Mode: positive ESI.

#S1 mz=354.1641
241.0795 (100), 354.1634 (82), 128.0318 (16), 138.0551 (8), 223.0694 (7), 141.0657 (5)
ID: Ion C14H25N3NaO6+, likely [M+Na]+ of C14H25N3O6; structure open. It comes off at 2.2 min.
Assigned peaks: 128.0318: C3H7NNaO3+; 138.0551: C7H8NO2+; 141.0657: C6H9N2O2+; 223.0694: C8H12N2NaO4+; 241.0795: C8H14N2NaO5+; 354.1634: C14H25N3NaO6+ precursor

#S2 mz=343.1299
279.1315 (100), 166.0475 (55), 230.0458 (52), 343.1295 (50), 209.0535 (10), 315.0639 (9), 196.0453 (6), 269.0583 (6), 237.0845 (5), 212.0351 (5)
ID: Ion C13H24N2NaO5S+, likely [M+Na]+ of C13H24N2O5S; structure open. Likely class: Carboxylic acids and derivatives. This ion alone may not settle the call. It comes off at 2.2 min.
Assigned peaks: 166.0475: C6H9NNaO3+; 209.0535: C7H10N2NaO4+; 212.0351: C7H11NNaO3S+; 230.0458: C7H13NNaO4S+; 237.0845: C9H14N2NaO4+; 269.0583: C9H14N2NaO4S+ (C4H10O lost); 279.1315: C12H20N2NaO4+ (CH4OS lost); 343.1295: C13H24N2NaO5S+ precursor

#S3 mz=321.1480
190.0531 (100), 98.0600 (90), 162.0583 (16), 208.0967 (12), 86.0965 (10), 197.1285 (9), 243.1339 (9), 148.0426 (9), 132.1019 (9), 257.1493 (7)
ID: Ion C13H25N2O5S+, likely [M+H]+ of C13H24N2O5S; structure open. Likely class: Carboxylic acids and derivatives. It comes off at 2.3 min.
Assigned peaks: 86.0965: C5H12N+; 98.0600: C5H8NO+; 132.1019: C6H14NO2+; 148.0426: C5H10NO2S+; 162.0583: C6H12NO2S+; 190.0531: C7H12NO3S+; 197.1285: C10H17N2O2+; 208.0967: C11H14NO3+; 243.1339: C11H19N2O4+ (C2H6OS lost); 257.1493: C12H21N2O4+ (CH4OS lost)
Possible structures for C13H24N2O5S [M+H]+ (probability): 0.12 CCC(C)C(NC(=O)C(CCS(C)=O)NC(C)=O)C(=O)O (in silico); 0.10 CC(=O)NC(CCS(C)=O)C(=O)NC(CC(C)C)C(=O)O (in silico); 0.78 not listed

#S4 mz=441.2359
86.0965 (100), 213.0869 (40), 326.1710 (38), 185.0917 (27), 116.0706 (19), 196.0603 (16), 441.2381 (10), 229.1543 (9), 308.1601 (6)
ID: Ion C20H33N4O7+, likely [M+H]+ of C20H32N4O7; structure open. Likely class: Polypeptides. It comes off at 2.3 min.
Assigned peaks: 86.0965: C5H12N+; 116.0706: C5H10NO2+; 185.0917: C8H13N2O3+; 196.0603: C9H10NO4+; 213.0869: C9H13N2O4+; 229.1543: C11H21N2O3+; 308.1601: C15H22N3O4+; 326.1710: C15H24N3O5+; 441.2381: C20H33N4O7+ precursor
Possible structures for C20H32N4O7 [M+H]+ (probability): 0.08 CC(C)CC(NC(=O)C1CCCN1C(=O)C(N)CC(=O)O)C(=O)N1CCCC1C(=O)O (in silico); 0.07 CCC(C)C(NC(=O)C1CCCN1C(=O)C(N)CC(=O)O)C(=O)N1CCCC1C(=O)O (in silico); 0.85 not listed

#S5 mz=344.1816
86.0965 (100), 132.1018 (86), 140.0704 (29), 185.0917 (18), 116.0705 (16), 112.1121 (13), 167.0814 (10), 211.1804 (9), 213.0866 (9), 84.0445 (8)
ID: The ion is C15H26N3O6+. It comes off at 2.3 min.
Assigned peaks: 84.0445: C4H6NO+; 86.0965: C5H12N+; 112.1121: C7H14N+; 116.0705: C5H10NO2+; 132.1018: C6H14NO2+; 140.0704: C7H10NO2+; 167.0814: C8H11N2O2+; 185.0917: C8H13N2O3+; 211.1804: C12H23N2O+; 213.0866: C9H13N2O4+

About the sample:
Organism or sample type: Tunicata
Acquired on: Q Exactive
Preparation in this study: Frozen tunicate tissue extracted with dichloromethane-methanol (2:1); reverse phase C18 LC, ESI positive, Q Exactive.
Material: tunicate tissue
Method: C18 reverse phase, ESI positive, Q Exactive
Extract: dichloromethane-methanol (2:1)
Strain: Didemnum sp - Orange
Project: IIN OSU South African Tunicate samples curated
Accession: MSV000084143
